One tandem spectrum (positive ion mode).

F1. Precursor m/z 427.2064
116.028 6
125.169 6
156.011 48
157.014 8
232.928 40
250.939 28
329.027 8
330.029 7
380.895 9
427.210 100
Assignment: Not annotated. Retention 3.2 min.

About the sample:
Acquired on: Q Exactive
Run type: blank
Method: C18 positive ESI, Q Exactive
Project: Amerindians UrbanizationGradient
